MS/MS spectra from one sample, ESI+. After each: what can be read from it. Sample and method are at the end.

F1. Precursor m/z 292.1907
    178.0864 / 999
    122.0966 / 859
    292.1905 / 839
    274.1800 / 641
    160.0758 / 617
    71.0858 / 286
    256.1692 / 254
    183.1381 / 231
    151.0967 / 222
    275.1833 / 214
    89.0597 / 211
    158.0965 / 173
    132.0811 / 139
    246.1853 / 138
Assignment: C17H26NO3+; most likely C17H25NO3 as [M+H]+. No structure assigned. RT = 5.1 min

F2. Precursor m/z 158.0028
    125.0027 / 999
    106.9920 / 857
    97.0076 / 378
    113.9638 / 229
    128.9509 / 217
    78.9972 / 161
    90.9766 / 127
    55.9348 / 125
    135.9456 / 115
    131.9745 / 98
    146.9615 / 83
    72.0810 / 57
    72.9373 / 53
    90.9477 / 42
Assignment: Unknown. RT = 3.4 min

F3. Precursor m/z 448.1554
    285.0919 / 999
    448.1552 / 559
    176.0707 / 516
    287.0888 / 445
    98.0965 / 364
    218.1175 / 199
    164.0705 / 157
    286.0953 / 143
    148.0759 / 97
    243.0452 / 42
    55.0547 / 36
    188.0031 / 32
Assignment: [M+H]+, C23H27Cl2N3O2, O=C1CCc2ccc(OCCCCN3CCN(c4cccc(Cl)c4Cl)CC3)cc2N1, Aripiprazole [level 2]. RT = 3.8 min

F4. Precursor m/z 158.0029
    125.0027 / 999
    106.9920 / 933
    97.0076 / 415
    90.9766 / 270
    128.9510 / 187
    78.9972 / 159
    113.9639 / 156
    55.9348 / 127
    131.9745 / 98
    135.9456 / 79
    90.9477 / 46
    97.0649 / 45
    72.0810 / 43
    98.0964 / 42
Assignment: Not annotated. RT = 3.8 min

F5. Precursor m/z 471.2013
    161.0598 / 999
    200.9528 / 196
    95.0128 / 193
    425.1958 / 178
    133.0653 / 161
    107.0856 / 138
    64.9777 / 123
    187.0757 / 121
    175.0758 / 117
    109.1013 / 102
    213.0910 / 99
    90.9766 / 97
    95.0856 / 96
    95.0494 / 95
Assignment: Ion formula C26H31O8+; adduct and structure open. RT = 4.2 min

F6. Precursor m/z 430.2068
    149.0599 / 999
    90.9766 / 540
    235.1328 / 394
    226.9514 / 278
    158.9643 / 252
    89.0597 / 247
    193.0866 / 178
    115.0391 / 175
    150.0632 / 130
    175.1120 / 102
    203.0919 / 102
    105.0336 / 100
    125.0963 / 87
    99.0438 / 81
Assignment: C20H32NO9+; most likely C20H28O9 as [M+NH4]+. No structure assigned. Likely class: Benzene and substituted derivatives. RT = 4.0 min.
Chance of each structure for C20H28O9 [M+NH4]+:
0.12 O=C(CCCC(=O)OCCOCCOC(=O)c1ccccc1)OCCOCCO (in silico)
0.88 other

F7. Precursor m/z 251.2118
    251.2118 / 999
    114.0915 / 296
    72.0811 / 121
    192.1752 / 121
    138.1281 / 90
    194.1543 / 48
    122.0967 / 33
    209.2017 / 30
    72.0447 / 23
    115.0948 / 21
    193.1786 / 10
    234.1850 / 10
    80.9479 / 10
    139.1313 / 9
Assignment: C15H27N2O+; most likely C15H26N2O as [M+H]+. No structure assigned. RT = 4.7 min

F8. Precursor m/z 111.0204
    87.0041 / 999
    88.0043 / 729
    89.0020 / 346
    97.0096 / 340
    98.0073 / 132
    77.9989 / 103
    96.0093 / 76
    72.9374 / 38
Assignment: Unknown. RT = 5.8 min

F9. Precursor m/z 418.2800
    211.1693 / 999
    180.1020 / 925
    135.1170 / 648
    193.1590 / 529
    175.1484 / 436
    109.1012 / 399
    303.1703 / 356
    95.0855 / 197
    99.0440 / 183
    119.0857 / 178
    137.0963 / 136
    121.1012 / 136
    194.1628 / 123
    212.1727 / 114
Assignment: Ion formula C21H40NO7+; adduct and structure open. RT = 3.0 min

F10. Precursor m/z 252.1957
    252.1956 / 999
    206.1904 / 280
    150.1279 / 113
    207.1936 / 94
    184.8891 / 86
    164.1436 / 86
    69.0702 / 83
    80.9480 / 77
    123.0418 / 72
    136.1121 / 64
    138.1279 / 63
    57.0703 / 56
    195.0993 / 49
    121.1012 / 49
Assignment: Ion formula C15H26NO2+; adduct and structure open. RT = 5.6 min

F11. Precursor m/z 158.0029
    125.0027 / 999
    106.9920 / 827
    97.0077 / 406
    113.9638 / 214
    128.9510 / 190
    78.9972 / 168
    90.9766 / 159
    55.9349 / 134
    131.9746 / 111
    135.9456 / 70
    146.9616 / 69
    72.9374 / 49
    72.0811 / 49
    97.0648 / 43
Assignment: Unassigned. RT = 3.6 min

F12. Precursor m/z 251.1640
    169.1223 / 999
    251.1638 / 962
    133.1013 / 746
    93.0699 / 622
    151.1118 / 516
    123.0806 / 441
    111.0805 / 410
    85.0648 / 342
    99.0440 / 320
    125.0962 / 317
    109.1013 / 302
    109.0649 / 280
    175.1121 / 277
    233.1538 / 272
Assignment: Ion formula C15H23O3+; adduct and structure open. RT = 3.0 min

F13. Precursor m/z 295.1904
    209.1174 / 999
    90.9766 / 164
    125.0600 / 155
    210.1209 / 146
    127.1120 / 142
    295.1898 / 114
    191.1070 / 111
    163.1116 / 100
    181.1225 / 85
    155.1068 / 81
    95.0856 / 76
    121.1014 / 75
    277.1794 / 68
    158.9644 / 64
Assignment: Ion formula C17H27O4+; adduct and structure open. RT = 3.6 min

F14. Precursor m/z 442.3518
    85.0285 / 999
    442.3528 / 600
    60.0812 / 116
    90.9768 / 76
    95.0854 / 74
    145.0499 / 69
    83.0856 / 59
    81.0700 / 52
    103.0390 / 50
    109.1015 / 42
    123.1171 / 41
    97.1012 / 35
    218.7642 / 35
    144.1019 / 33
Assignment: [M+H]+ of CAR 18:1;O, C25H47NO5 (rule-based lipid annotation). RT = 5.0 min

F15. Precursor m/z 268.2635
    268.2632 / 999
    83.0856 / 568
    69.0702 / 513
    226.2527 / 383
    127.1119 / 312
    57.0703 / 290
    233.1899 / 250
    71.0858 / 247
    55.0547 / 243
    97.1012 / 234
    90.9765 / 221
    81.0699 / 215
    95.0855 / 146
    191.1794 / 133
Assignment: Ion formula C17H34NO+; adduct and structure open. RT = 4.6 min

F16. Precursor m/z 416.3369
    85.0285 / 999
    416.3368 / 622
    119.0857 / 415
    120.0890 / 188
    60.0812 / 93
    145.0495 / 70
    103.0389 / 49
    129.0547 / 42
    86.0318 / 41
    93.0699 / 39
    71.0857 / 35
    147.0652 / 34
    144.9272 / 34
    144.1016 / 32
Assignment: [M+H]+ of CAR 16:0;O, C23H45NO5 (rule-based lipid annotation). Only the carbons, unsaturation and extra oxygens of the chain are known. RT = 4.9 min

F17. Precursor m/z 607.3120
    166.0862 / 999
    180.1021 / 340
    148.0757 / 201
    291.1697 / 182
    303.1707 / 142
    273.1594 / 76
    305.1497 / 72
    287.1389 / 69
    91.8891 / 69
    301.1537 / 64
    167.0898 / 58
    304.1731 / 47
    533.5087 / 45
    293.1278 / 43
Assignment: C33H43N4O7+; most likely C33H42N4O7 as [M+H]+. No structure assigned. Likely class: Tetrapyrroles and derivatives. RT = 3.9 min

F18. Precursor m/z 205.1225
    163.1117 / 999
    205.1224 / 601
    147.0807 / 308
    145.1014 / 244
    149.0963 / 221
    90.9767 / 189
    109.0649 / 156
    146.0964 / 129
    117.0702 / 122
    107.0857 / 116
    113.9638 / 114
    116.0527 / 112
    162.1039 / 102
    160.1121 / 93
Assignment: Ion formula C13H17O2+; adduct and structure open. RT = 3.6 min

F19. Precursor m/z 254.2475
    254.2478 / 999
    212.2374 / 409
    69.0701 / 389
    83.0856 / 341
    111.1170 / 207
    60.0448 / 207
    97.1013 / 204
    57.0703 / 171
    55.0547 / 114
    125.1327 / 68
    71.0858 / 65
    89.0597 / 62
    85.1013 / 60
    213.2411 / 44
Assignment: Ion formula C16H32NO+; adduct and structure open. RT = 8.2 min.
Chance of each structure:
0.18 N-[(Z)-tetradec-9-enyl]acetamide, CCCCC=CCCCCCCCCNC(C)=O as [M+H]+
0.11 N-(3-hydroxytetradecan-2-yl)acetamide, CCCCCCCCCCCC(O)C(C)NC(C)=O as [M+H-H2O]+
0.71 other

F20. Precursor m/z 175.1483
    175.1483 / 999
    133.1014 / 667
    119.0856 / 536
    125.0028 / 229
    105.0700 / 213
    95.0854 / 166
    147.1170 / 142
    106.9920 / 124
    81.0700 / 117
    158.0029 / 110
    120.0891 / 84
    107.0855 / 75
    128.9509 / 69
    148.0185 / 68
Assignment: Ion formula C13H19+; adduct and structure open. RT = 3.7 min

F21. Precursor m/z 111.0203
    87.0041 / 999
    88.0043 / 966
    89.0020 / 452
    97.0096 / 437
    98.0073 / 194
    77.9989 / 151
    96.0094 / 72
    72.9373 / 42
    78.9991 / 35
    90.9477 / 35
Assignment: Unknown. RT = 6.0 min

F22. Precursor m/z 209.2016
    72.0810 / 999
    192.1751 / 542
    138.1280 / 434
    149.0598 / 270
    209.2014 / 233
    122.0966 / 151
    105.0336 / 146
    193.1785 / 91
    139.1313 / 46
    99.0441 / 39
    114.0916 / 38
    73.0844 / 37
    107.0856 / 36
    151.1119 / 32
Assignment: C13H25N2+; most likely C13H24N2 as [M+H]+. No structure assigned. RT = 3.6 min

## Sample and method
Organism or sample type: Homo sapiens
Instrument: Q Exactive
Preparation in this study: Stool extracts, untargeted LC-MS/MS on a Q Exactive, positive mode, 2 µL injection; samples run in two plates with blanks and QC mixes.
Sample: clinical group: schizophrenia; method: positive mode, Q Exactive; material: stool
Data set: Schizophrenia and aging study
